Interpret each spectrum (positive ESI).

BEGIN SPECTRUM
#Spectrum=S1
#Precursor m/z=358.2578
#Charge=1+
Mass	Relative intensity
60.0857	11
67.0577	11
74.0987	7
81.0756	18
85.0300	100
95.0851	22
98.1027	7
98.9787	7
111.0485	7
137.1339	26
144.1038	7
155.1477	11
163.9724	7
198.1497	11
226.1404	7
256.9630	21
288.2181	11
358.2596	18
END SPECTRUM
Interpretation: Fragments are those of a acylcarnitine. Mass fits CAR 12:1;O, C19H35NO5, as [M+H]+. Only the carbons, unsaturation and extra oxygens of the chain are known. Observed at 184 s.

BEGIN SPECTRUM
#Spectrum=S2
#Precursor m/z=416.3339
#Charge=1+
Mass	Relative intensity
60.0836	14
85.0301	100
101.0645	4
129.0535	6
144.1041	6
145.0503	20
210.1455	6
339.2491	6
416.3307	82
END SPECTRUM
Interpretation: [M+H]+ of CAR 16:0;O, C23H45NO5 (rule-based lipid annotation). Observed at 175 s.

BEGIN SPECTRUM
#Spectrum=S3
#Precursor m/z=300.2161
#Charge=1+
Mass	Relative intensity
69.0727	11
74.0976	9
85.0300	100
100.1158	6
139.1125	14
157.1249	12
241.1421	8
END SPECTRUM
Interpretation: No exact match. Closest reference: CAR 8:1 ([M+H]+ 286.2013), shifted by +14.0157 (+CH2). (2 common, 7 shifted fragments) Ion C16H30NO4+, neutral C16H29NO4. Probably one more CH2 (methylated form or homolog); the site is not known. Observed at 182 s.

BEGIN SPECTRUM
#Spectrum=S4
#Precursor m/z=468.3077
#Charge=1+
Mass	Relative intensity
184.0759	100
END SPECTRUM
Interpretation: Composition C22H47NO7P+; not identified further. Likely class: Glycerophospholipids. Confidence 1.00. Observed at 173 s.

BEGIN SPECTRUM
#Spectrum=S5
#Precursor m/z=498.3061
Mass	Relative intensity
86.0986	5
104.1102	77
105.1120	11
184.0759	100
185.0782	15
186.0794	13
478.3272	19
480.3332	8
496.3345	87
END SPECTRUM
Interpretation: No annotation. Observed at 176 s.

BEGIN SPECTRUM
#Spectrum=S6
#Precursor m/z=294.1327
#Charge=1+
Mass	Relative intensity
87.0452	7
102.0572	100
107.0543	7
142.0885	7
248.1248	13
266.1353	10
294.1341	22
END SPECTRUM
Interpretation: Composition C15H20NO5+; not identified further. Confidence 0.95. Observed at 176 s.

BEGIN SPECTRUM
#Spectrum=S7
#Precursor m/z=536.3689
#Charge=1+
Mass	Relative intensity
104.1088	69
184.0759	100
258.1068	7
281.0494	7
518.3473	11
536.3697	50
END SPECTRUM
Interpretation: LPC 19:1, C27H54NO7P, [M+H]+; lysophosphatidylcholine by its class-specific fragments. The chain is known only by its carbons and double bonds. Observed at 172 s.

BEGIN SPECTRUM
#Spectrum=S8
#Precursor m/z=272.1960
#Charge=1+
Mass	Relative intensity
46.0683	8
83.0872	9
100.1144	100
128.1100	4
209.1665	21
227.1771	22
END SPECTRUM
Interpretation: Composition C13H26N3O3+; not identified further. This ion alone may not settle the call. Confidence 0.92. Observed at 182 s.

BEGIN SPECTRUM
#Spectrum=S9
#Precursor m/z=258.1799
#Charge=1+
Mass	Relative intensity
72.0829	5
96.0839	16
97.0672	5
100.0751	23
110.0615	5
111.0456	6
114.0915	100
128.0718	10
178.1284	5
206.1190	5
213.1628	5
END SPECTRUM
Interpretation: C12H24N3O3+; most likely C12H23N3O3 as [M+H]+. No structure assigned. Confidence 0.91. Observed at 182 s.
Structure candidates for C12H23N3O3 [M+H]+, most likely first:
  NC(=O)CCCCCNC(=O)CCCCC(N)=O (in silico): 18%
  none of these: 82%

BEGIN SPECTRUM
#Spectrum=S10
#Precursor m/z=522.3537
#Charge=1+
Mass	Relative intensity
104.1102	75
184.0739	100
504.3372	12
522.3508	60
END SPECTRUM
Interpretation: Lipid LPC 18:1 (C26H52NO7P, [M+H]+), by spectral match. Double-bond position and branching are not determined. Class: lysophosphatidylcholine. Observed at 174 s.

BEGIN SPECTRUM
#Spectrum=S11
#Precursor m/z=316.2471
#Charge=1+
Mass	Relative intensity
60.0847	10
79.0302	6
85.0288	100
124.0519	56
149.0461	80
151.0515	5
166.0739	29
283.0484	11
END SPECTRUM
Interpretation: Composition C17H34NO4+; not identified further. Likely class: Fatty Acyls. Confidence 0.93. Observed at 172 s.

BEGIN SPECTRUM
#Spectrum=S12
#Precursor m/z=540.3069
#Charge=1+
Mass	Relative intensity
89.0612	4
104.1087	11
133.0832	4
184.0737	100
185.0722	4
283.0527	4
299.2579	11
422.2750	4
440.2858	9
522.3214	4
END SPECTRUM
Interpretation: Lipid: LPC 20:6 (C28H46NO7P, [M+H]+). Observed at 186 s.

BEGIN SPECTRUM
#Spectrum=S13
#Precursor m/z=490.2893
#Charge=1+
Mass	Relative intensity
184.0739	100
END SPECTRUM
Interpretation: Composition C22H46NNaO7P+; not identified further. Likely class: Glycerophospholipids. Confidence 0.98. Observed at 173 s.

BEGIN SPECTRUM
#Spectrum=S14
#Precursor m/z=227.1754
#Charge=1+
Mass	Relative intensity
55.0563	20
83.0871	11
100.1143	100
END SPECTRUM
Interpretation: Composition C12H23N2O2+; not identified further. Confidence 0.99. Observed at 186 s.
Structure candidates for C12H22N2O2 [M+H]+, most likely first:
  1,8-diazacyclotetradecane-2,7-dione, O=C1CCCCC(=O)NCCCCCCN1: 28%
  none of these: 72%

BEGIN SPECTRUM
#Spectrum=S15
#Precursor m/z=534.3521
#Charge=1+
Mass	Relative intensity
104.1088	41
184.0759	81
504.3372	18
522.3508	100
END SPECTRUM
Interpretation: Level 3: LPC 19:2 | C27H52NO7P | [M+H]+. Observed at 174 s.

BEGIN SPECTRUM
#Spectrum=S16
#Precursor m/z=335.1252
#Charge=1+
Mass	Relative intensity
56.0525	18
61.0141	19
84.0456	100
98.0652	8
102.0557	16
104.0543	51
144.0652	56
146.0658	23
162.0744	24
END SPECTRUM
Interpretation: C13H23N2O6S+; most likely C13H22N2O6S as [M+H]+. No structure assigned. Likely class: Carboxylic acids and derivatives. Confidence 0.92. Observed at 180 s.
Structure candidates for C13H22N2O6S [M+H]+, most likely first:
  COC(=O)C(CCC(=O)O)NC(=O)C(CCSC)NC(C)=O (in silico): 20%
  none of these: 80%

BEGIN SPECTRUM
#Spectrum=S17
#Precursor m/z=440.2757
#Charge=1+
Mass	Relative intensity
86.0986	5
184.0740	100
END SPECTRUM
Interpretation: Composition C20H43NO7P+; not identified further. Likely class: Glycerophospholipids. Possibly formed in the source. Confidence 0.99. Observed at 179 s.

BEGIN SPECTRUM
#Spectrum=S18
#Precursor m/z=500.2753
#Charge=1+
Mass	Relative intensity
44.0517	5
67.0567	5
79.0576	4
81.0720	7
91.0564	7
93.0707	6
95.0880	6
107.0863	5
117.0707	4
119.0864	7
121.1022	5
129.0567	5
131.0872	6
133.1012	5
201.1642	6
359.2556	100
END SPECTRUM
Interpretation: Composition C25H43NO7P+; not identified further. Likely class: Glycerophospholipids. Confidence 1.00. Observed at 172 s.

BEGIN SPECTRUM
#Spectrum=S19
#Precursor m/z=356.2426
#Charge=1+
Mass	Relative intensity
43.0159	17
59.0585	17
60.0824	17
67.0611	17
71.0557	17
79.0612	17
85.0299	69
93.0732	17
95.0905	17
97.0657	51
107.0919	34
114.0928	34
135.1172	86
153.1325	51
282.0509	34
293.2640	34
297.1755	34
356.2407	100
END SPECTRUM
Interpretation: CAR 12:2;O, C19H33NO5, [M+H]+; acylcarnitine by its class-specific fragments. The places of the oxygens and of any double bond are not determined. Observed at 187 s.

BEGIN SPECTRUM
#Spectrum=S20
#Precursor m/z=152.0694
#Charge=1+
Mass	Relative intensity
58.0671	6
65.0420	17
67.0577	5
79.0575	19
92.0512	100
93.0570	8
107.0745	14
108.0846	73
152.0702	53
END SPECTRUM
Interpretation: Composition C8H10NO2+; not identified further. Likely class: Pyridines and derivatives. Confidence 0.99. Observed at 188 s.
Structure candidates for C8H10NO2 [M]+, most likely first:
  1,6-dimethylpyridin-1-ium-2-carboxylic acid, Cc1cccc(C(=O)O)[n+]1C: 10%
  1,5-dimethylpyridin-1-ium-3-carboxylic acid, Cc1cc(C(=O)O)c[n+](C)c1: 3%
  Cc1ccc(C(=O)O)[n+](C)c1 (in silico): 3%
  none of these: 84%

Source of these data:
Organism: Haliotis discus hannai
Acquired on: ABI Sciex 5600 TripleTOF
Treatment: 31 °C acute heat for 3 hours
Acclimation: 30 °C for 62 days
Method: positive ion mode, HILIC
Material: hepatopancreas
Sample metadata: chromatography: HILIC; Acquity UPLC BEH Amide (100 x 2.1mm, 1.7µm); heat exposure: group H exposure to 31°C for 3hours
Study: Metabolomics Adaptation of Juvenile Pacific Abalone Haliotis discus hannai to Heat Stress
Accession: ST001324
